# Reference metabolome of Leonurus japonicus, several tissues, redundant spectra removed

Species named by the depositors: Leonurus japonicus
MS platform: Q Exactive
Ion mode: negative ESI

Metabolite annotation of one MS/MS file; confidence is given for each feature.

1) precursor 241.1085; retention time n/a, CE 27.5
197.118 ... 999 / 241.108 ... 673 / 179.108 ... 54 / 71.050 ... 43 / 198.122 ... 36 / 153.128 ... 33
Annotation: C12H17O5-; most likely C12H18O5 as [M-H]-. No structure assigned. Confidence 1.00.
Assigned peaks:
- 71.050: C4H7O-
- 179.108: C11H15O2- loss of CH2O3
- 197.118: C11H17O3- loss of CO2
- 241.108: C12H17O5- (precursor)

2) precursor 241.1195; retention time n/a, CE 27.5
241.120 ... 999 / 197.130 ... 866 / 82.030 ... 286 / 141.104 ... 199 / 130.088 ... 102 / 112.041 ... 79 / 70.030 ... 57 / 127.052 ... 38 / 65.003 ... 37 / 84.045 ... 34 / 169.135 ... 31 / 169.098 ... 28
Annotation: C11H17N2O4-; most likely C11H18N2O4 as [M-H]-. No structure assigned. Likely class: Carboxylic acids and derivatives. Confidence 0.97.
Chance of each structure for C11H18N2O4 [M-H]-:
- Pyroglutamylleucine, CC(C)CC(NC(=O)C1CCC(=O)N1)C(=O)O, p=41%
- PyroglutamylIsoleucine, CCC(C)C(NC(=O)C1CCC(=O)N1)C(=O)O, p=28%
- 2-[(5-oxopyrrolidine-2-carbonyl)amino]hexanoic acid, CCCCC(NC(=O)C1CCC(=O)N1)C(=O)O, p=5%
- not listed, p=26%
Assigned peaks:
- 65.003: C4HO-
- 70.030: C3H4NO-
- 82.030: C4H4NO-
- 112.041: C5H6NO2-
- 127.052: C5H7N2O2-
- 130.088: C6H12NO2-
- 141.104: C7H13N2O-
- 197.130: C10H17N2O2- loss of CO2
- 241.120: C11H17N2O4- (precursor)

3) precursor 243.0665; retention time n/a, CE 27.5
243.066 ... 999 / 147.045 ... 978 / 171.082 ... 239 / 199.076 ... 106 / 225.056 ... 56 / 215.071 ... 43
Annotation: C14H11O4-; most likely C14H12O4 as [M-H]-. No structure assigned. Confidence 0.99.
Chance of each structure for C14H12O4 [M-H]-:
- 2-[(1E,5E)-3,4-dioxohepta-1,5-dienyl]-6-hydroxybenzaldehyde, CC=CC(=O)C(=O)C=Cc1cccc(O)c1C=O, p=5%
- C=C1c2c(c(C)c(C)oc2=O)OC1c1ccoc1, p=4%
- CC1=CC(OC=C(C=O)c2ccccc2)OC1=O (in silico), p=4%
- not listed, p=87%
Assigned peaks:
- 147.045: C9H7O2- loss of C5H4O2
- 171.082: C12H11O- loss of C2O3
- 199.076: C13H11O2- loss of CO2
- 215.071: C13H11O3- loss of CO
- 225.056: C14H9O3- loss of H2O
- 243.066: C14H11O4- (precursor)

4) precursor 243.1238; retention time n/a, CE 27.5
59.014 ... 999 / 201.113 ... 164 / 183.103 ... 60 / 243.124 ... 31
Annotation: C12H19O5-; most likely C12H20O5 as [M-H]-. No structure assigned. Confidence 0.88.
Assigned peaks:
- 59.014: C2H3O2-
- 183.103: C10H15O3- loss of C2H4O2
- 201.113: C10H17O4- loss of C2H2O
- 243.124: C12H19O5- (precursor)

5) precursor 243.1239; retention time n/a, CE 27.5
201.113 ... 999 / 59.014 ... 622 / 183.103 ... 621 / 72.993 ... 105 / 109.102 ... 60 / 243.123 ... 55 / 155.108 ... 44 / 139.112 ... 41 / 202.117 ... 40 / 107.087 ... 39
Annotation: The ion is C12H19O5-. Confidence 1.00.
Assigned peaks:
- 59.014: C2H3O2-
- 72.993: C2HO3-
- 109.102: C8H13-
- 139.112: C9H15O-
- 155.108: C9H15O2- loss of C3H4O3
- 183.103: C10H15O3- loss of C2H4O2
- 201.113: C10H17O4- loss of C2H2O
- 243.123: C12H19O5- (precursor)

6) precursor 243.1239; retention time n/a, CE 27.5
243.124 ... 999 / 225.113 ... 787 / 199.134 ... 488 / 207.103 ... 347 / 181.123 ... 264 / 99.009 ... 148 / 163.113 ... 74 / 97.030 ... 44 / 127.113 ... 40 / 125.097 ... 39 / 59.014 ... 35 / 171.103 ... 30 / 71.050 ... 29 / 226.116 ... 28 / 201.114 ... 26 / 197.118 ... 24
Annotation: [M-H]- of 4-Oxododecanedioic acid (C12H20O5); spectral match. O=C(O)CCCCCCCC(=O)CCC(=O)O Shorthand FA 12:2;O3. Compound class: Organic acids and derivatives / Keto acids and derivatives.
Assigned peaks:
- 59.014: C2H3O2- acetate or sugar cross-ring ion
- 71.050: C4H7O-
- 97.030: C5H5O2-
- 99.009: C4H3O3- (piece *C(=O)CCC(=O)O)
- 125.097: C8H13O-
- 163.113: C11H15O- loss of CH4O4
- 181.123: C11H17O2- loss of CH2O3
- 197.118: C11H17O3- loss of CH2O2
- 199.134: C11H19O3- loss of CO2
- 201.114: C10H17O4- loss of C2H2O
- 207.103: C12H15O3- loss of 2 H2O
- 225.113: C12H17O4- loss of H2O
- 243.124: C12H19O5- (precursor)

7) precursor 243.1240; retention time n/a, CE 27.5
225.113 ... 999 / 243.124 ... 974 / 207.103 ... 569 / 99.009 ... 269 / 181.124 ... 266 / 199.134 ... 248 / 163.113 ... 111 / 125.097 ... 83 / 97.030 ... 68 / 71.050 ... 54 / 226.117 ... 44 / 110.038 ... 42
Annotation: C12H20O5, seen as [M-H]-. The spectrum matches 4-Oxododecanedioic acid, C(CCCCCCC(=O)CCC(=O)O)C(=O)O (MSI level 2). Lipid shorthand: FA 12:2;O3. (Organic acids and derivatives / Keto acids and derivatives).
Assigned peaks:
- 71.050: C4H7O-
- 97.030: C5H5O2-
- 99.009: C4H3O3- (piece *C(=O)CCC(=O)O)
- 125.097: C8H13O-
- 163.113: C11H15O- loss of CH4O4
- 181.124: C11H17O2- loss of CH2O3
- 199.134: C11H19O3- loss of CO2
- 207.103: C12H15O3- loss of 2 H2O
- 225.113: C12H17O4- loss of H2O
- 243.124: C12H19O5- (precursor)

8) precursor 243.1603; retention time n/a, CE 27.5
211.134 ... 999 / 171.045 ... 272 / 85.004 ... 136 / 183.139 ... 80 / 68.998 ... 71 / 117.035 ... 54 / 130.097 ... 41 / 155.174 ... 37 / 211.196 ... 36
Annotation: C13H23O4-; most likely C13H24O4 as [M-H]-. No structure assigned. Confidence 0.91.
Chance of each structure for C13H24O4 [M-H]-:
- 12-methoxy-12-oxododecanoic acid, COC(=O)CCCCCCCCCCC(=O)O, p=20%
- not listed, p=80%
Assigned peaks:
- 68.998: C3HO2-
- 117.035: C8H5O-
- 183.139: C11H19O2- loss of C2H4O2
- 211.134: C12H19O3- loss of CH4O

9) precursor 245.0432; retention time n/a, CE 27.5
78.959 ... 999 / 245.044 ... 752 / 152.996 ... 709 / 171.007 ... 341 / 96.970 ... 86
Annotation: The ion is C6H14O8P-. Confidence 1.00.
Assigned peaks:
- 78.959: O3P-
- 96.970: H2O4P-
- 152.996: C3H6O5P- loss of C3H8O3
- 171.007: C3H8O6P- loss of C3H6O2
- 245.044: C6H14O8P- (precursor)

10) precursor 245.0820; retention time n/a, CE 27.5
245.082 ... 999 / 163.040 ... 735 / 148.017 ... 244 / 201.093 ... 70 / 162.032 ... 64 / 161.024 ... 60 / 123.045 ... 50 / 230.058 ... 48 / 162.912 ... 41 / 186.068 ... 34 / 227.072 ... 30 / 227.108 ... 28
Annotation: C14H13O4-; most likely C14H14O4 as [M-H]-. No structure assigned. Confidence 0.99.
Chance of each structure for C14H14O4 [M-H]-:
- 2-(2,6-dihydroxy-4-methylphenyl)-5-methylbenzene-1,3-diol, Cc1cc(O)c(-c2c(O)cc(C)cc2O)c(O)c1, p=41%
- 2-(2,6-dihydroxy-3-methylphenyl)-4-methylbenzene-1,3-diol, Cc1ccc(O)c(-c2c(O)ccc(C)c2O)c1O, p=16%
- 1,4-bis(5-methylfuran-2-yl)butane-1,4-dione, Cc1ccc(C(=O)CCC(=O)c2ccc(C)o2)o1, p=7%
- not listed, p=36%
Assigned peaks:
- 123.045: C7H7O2-
- 161.024: C9H5O3- loss of C5H8O
- 163.040: C9H7O3- loss of C5H6O
- 201.093: C13H13O2- loss of CO2
- 227.072: C14H11O3- loss of H2O
- 245.082: C14H13O4- (precursor)

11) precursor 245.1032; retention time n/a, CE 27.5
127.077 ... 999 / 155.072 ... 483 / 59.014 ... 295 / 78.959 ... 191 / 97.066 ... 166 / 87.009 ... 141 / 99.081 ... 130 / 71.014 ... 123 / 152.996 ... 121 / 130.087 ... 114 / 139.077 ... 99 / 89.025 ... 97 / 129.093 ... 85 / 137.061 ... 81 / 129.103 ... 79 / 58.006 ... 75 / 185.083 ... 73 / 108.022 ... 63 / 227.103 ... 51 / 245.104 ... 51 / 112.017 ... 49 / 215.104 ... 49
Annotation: C11H17O6-; most likely C11H18O6 as [M-H]-. No structure assigned. Confidence 0.97.
Assigned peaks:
- 59.014: C2H3O2-
- 71.014: C3H3O2-
- 87.009: C3H3O3-
- 89.025: C3H5O3-
- 97.066: C6H9O-
- 99.081: C6H11O-
- 127.077: C7H11O2-
- 129.093: C7H13O2-
- 137.061: C8H9O2-
- 139.077: C8H11O2-
- 155.072: C8H11O3- loss of C3H6O3
- 185.083: C9H13O4- loss of C2H4O2
- 245.104: C11H17O6- (precursor)

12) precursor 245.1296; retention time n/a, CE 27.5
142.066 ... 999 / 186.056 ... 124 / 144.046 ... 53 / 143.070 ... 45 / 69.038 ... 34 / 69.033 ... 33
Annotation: Tentative composition C14H17N2O2-. Confidence 0.83.
Assigned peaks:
- 142.066: C10H8N-
- 144.046: C9H6NO-
- 186.056: C11H8NO2- loss of C3H9N

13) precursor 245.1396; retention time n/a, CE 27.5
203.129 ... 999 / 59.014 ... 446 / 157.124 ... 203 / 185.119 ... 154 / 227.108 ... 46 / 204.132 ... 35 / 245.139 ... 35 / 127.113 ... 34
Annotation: The ion is C12H21O5-. Confidence 1.00.
Assigned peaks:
- 59.014: C2H3O2-
- 157.124: C9H17O2- loss of C3H4O3
- 185.119: C10H17O3- loss of C2H4O2
- 203.129: C10H19O4- loss of C2H2O
- 245.139: C12H21O5- (precursor)

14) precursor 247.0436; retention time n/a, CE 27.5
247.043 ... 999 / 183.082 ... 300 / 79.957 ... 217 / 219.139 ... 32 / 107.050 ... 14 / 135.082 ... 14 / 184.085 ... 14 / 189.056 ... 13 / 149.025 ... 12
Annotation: C13H11O3S-; most likely C13H12O3S as [M-H]-. No structure assigned. Confidence 0.84.
Chance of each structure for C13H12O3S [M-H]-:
- 4-(4-methylphenyl)benzenesulfonic acid, Cc1ccc(-c2ccc(S(=O)(=O)O)cc2)cc1, p=35%
- 4-(3-methylphenyl)benzenesulfonic acid, Cc1cccc(-c2ccc(S(=O)(=O)O)cc2)c1, p=10%
- 2-methyl-4-phenylbenzenesulfonic acid, Cc1cc(-c2ccccc2)ccc1S(=O)(=O)O, p=6%
- 3-(4-methylphenyl)benzenesulfonic acid, Cc1ccc(-c2cccc(S(=O)(=O)O)c2)cc1, p=4%
- not listed, p=45%
Assigned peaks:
- 107.050: C7H7O-
- 149.025: C8H5O3- loss of C5H6S
- 183.082: C13H11O- loss of O2S
- 189.056: C11H9O3- loss of C2H2S
- 247.043: C13H11O3S- (precursor)

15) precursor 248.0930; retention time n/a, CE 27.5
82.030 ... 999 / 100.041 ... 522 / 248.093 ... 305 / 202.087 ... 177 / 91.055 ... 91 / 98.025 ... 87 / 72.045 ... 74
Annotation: The ion is C13H14NO4-. Confidence 1.00.
Assigned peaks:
- 72.045: C3H6NO-
- 82.030: C4H4NO-
- 91.055: C7H7-
- 98.025: C4H4NO2-
- 100.041: C4H6NO2-
- 202.087: C12H12NO2- loss of CH2O2
- 248.093: C13H14NO4- (precursor)

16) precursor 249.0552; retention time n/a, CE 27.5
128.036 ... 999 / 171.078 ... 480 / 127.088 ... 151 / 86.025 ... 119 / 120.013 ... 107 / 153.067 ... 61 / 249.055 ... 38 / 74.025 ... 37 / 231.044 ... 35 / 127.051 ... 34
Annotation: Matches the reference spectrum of gamma-Glutamylcysteine. Formula C8H14N2O5S, ion [M-H]-, structure NC(CCC(O)=NC(CS)C(=O)O)C(=O)O. (Organic acids and derivatives > Carboxylic acids and derivatives).
Assigned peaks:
- 86.025: C3H4NO2-
- 120.013: C3H6NO2S-
- 127.088: C6H11N2O-
- 128.036: C5H6NO3-
- 153.067: C7H9N2O2- loss of CH4O3S
- 171.078: C7H11N2O3- loss of CH2O2S
- 231.044: C8H11N2O4S- loss of H2O
- 249.055: C8H13N2O5S- (precursor)

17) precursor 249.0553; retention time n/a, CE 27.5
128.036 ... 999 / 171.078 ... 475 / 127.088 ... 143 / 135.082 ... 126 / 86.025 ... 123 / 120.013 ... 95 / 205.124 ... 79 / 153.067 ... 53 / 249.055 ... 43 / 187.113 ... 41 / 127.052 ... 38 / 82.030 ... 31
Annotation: [M-H]- of C8H14N2O5S. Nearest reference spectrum gamma-Glutamylcysteine, NC(CCC(O)=NC(CS)C(=O)O)C(=O)O; the fit is partial, so an isomer is as likely. Class: Carboxylic acids and derivatives.
Assigned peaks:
- 86.025: C3H4NO2-
- 120.013: C3H6NO2S-
- 127.088: C6H11N2O-
- 128.036: C5H6NO3-
- 153.067: C7H9N2O2- loss of CH4O3S
- 171.078: C7H11N2O3- loss of CH2O2S
- 249.055: C8H13N2O5S- (precursor)

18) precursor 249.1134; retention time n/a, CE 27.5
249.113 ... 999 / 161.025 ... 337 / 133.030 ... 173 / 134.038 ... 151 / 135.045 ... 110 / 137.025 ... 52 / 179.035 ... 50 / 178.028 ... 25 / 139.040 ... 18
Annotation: The ion is C14H17O4-. Likely class: Cinnamic acids and derivatives. Confidence 1.00.
Assigned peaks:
- 133.030: C8H5O2-
- 134.038: C8H6O2-•
- 135.045: C8H7O2-
- 137.025: C7H5O3-
- 139.040: C7H7O3-
- 161.025: C9H5O3- loss of C5H12O
- 179.035: C9H7O4- loss of C5H10
- 249.113: C14H17O4- (precursor)

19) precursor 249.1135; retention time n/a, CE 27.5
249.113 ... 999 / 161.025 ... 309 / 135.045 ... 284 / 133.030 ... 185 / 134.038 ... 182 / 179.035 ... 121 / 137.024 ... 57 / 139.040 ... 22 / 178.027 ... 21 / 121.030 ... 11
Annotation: The ion is C14H17O4-. Likely class: Cinnamic acids and derivatives. Confidence 1.00.
Assigned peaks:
- 133.030: C8H5O2-
- 134.038: C8H6O2-•
- 135.045: C8H7O2-
- 137.024: C7H5O3-
- 139.040: C7H7O3-
- 161.025: C9H5O3- loss of C5H12O
- 179.035: C9H7O4- loss of C5H10
- 249.113: C14H17O4- (precursor)

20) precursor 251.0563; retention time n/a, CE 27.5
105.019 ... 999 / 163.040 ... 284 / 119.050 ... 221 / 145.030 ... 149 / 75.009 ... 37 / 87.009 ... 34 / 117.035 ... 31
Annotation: C12H11O6-; most likely C12H12O6 as [M-H]-. No structure assigned. Likely class: Cinnamic acids and derivatives. Confidence 1.00.
Chance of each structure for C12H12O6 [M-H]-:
- O=C(C=Cc1ccc(O)cc1)OC(CO)C(=O)O, p=28%
- O=C(C=Cc1ccc(O)cc1)OC(=O)C(O)CO (in silico), p=3%
- not listed, p=69%
Assigned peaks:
- 105.019: C3H5O4-
- 119.050: C8H7O-
- 145.030: C9H5O2-
- 163.040: C9H7O3- loss of C3H4O3

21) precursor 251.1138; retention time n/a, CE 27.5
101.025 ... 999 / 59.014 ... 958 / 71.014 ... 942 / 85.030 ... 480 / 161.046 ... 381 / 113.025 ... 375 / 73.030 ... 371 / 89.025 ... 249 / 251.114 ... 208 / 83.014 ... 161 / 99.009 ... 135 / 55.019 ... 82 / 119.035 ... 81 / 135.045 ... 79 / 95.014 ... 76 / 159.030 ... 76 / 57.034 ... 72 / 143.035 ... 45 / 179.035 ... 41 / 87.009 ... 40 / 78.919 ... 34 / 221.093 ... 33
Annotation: The ion is C10H19O7-. Confidence 1.00.
Assigned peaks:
- 55.019: C3H3O-
- 57.034: C3H5O-
- 59.014: C2H3O2-
- 71.014: C3H3O2-
- 73.030: C3H5O2-
- 83.014: C4H3O2-
- 85.030: C4H5O2-
- 87.009: C3H3O3-
- 89.025: C3H5O3-
- 95.014: C5H3O2-
- 99.009: C4H3O3-
- 101.025: C4H5O3-
- 113.025: C5H5O3-
- 119.035: C4H7O4-
- 135.045: C8H7O2-
- 161.046: C6H9O5- loss of C4H10O2
- 251.114: C10H19O7- (precursor)

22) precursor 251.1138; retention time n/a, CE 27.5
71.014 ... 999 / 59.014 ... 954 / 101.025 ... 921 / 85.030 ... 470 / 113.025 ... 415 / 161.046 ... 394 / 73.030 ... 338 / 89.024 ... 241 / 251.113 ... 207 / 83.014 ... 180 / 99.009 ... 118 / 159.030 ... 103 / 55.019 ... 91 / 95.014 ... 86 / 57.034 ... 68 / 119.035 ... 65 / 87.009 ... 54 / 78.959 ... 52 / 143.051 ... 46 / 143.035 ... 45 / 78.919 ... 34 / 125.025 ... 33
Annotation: The ion is C10H19O7-. Confidence 1.00.
Assigned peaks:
- 55.019: C3H3O-
- 57.034: C3H5O-
- 59.014: C2H3O2-
- 71.014: C3H3O2-
- 73.030: C3H5O2-
- 83.014: C4H3O2-
- 85.030: C4H5O2-
- 87.009: C3H3O3-
- 89.024: C3H5O3-
- 95.014: C5H3O2-
- 99.009: C4H3O3-
- 101.025: C4H5O3-
- 113.025: C5H5O3-
- 119.035: C4H7O4-
- 161.046: C6H9O5- loss of C4H10O2
- 251.113: C10H19O7- (precursor)

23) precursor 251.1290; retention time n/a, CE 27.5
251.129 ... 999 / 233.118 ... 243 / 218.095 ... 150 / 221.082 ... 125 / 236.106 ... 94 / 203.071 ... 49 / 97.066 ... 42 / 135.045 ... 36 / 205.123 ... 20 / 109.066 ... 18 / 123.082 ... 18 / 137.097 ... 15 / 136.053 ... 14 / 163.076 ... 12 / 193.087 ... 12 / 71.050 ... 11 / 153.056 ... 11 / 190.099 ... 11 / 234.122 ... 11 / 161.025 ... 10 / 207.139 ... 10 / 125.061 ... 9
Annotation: The ion is C14H19O4-. Confidence 1.00.
Assigned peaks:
- 71.050: C4H7O-
- 97.066: C6H9O-
- 109.066: C7H9O-
- 123.082: C8H11O-
- 135.045: C8H7O2-
- 137.097: C9H13O-
- 153.056: C8H9O3- loss of C6H10O
- 163.076: C10H11O2- loss of C4H8O2
- 193.087: C11H13O3- loss of C3H6O
- 203.071: C12H11O3- loss of C2H8O
- 205.123: C13H17O2- loss of CH2O2
- 207.139: C13H19O2- loss of CO2
- 218.095: C13H14O3-•
- 221.082: C12H13O4- loss of C2H6
- 233.118: C14H17O3- loss of H2O
- 236.106: C13H16O4-•
- 251.129: C14H19O4- (precursor)

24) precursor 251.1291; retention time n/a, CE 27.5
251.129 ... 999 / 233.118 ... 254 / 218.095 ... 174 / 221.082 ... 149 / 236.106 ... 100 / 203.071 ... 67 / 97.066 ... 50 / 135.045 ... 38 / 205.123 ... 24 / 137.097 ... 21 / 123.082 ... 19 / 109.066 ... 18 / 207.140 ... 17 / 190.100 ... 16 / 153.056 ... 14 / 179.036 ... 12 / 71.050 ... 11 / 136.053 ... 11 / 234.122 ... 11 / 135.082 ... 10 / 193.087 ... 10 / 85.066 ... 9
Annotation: The ion is C14H19O4-. Confidence 1.00.
Assigned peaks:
- 71.050: C4H7O-
- 97.066: C6H9O-
- 109.066: C7H9O-
- 123.082: C8H11O-
- 135.045: C8H7O2-
- 137.097: C9H13O-
- 153.056: C8H9O3- loss of C6H10O
- 179.036: C9H7O4- loss of C5H12
- 203.071: C12H11O3- loss of C2H8O
- 205.123: C13H17O2- loss of CH2O2
- 207.140: C13H19O2- loss of CO2
- 218.095: C13H14O3-•
- 221.082: C12H13O4- loss of C2H6
- 233.118: C14H17O3- loss of H2O
- 236.106: C13H16O4-•
- 251.129: C14H19O4- (precursor)

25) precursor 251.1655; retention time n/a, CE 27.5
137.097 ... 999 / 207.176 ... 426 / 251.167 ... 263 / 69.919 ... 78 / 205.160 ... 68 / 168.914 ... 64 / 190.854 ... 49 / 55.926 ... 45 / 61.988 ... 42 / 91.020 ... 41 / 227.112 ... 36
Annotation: The ion is C15H23O3-. Likely class: Prenol lipids. Confidence 1.00.
Assigned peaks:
- 137.097: C9H13O-
- 205.160: C14H21O- loss of CH2O2
- 207.176: C14H23O- loss of CO2
- 251.167: C15H23O3- (precursor)
